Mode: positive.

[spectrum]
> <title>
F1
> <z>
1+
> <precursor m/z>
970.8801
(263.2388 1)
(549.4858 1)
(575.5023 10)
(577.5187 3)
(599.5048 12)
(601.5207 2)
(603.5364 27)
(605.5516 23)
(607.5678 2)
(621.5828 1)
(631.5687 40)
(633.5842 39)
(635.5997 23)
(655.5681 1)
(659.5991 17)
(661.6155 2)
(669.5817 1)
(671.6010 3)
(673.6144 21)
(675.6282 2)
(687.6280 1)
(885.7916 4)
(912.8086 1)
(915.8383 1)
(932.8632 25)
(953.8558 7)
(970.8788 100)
Ion formula C62H116NO6+; adduct and structure open. Class: Glycerolipids. (p = 0.98). Retention 661 s.
Annotated peaks: 575.5023 C37H67O4+; 577.5187 C37H69O4+; 599.5048 C39H67O4+; 601.5207 C39H69O4+; 603.5364 C39H71O4+; 605.5516 C39H73O4+; 607.5678 C39H75O4+; 631.5687 C41H75O4+; 633.5842 C41H77O4+; 635.5997 C41H79O4+; 659.5991 C43H79O4+; 661.6155 C43H81O4+; 671.6010 C44H79O4+; 673.6144 C44H81O4+; 675.6282 C44H83O4+; 885.7916 C57H105O6+ loss of C5H11N; 932.8632 C59H114NO6+ loss of C3H2; 953.8558 C62H113O6+ loss of NH3; 970.8788 C62H116NO6+ precursor

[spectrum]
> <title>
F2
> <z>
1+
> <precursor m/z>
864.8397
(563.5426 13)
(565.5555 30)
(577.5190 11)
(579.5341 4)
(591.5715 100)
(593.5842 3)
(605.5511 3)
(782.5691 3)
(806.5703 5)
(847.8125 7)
Best ion formula, uncertain: C55H110NO5+. Retention 672 s.
Annotated peaks: 563.5426 C37H71O3+; 565.5555 C37H73O3+; 579.5341 C37H71O4+; 591.5715 C39H75O3+; 847.8125 C55H107O5+ loss of NH3

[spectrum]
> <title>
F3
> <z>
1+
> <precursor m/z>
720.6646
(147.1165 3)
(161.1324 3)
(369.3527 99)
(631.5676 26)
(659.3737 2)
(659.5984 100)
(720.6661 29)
Ion formula C49H86NO2+; adduct and structure open. Class: Steroids and steroid derivatives. (p = 0.98). Retention 663 s.
Annotated peaks: 369.3527 C27H45+; 631.5676 C44H73NO+•; 659.5984 C46H77NO+•; 720.6661 C49H86NO2+ precursor

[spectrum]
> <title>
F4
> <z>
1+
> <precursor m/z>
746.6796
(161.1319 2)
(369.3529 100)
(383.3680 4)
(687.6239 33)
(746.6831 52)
[M+NH4]+ of CE 24:4, C51H84O2 (rule-based lipid annotation). Retention 665 s.
Annotated peaks: 369.3529 C27H45+; 746.6831 C51H88NO2+ precursor

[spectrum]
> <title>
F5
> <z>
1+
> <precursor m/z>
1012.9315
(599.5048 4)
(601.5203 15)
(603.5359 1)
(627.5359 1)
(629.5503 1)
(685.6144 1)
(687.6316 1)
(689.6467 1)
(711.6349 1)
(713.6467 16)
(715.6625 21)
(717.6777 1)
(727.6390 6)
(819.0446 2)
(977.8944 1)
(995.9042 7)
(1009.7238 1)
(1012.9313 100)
Level 3: TG 62:4 | C65H118O6 | [M+NH4]+. Retention 679 s.
Annotated peaks: 599.5048 C39H67O4+; 601.5203 C39H69O4+; 627.5359 C41H71O4+; 687.6316 C45H83O4+; 713.6467 C47H85O4+; 715.6625 C47H87O4+; 995.9042 C65H119O6+ loss of NH3; 1012.9313 C65H122NO6+ precursor

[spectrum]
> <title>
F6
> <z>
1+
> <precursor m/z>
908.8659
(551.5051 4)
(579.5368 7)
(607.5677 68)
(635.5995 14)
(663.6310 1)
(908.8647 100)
Level 3: TG 54:0 | C57H110O6 | [M+NH4]+. Retention 673 s.
Annotated peaks: 551.5051 C35H67O4+; 579.5368 C37H71O4+; 607.5677 C39H75O4+; 635.5995 C41H79O4+; 908.8647 C57H114NO6+ precursor

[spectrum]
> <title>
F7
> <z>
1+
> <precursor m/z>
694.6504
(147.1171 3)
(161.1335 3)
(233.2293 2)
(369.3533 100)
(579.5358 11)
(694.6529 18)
Lipid: CE 20:2 (C47H80O2, [M+NH4]+). Retention 660 s.
Annotated peaks: 369.3533 C27H45+; 694.6529 C47H84NO2+ precursor

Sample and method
Organism: Rattus norvegicus
Preparation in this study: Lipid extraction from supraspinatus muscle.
Health: rotator cuff tear
Time: 10 days after surgery
Material: supraspinatus muscle
Setting: right shoulder
Study: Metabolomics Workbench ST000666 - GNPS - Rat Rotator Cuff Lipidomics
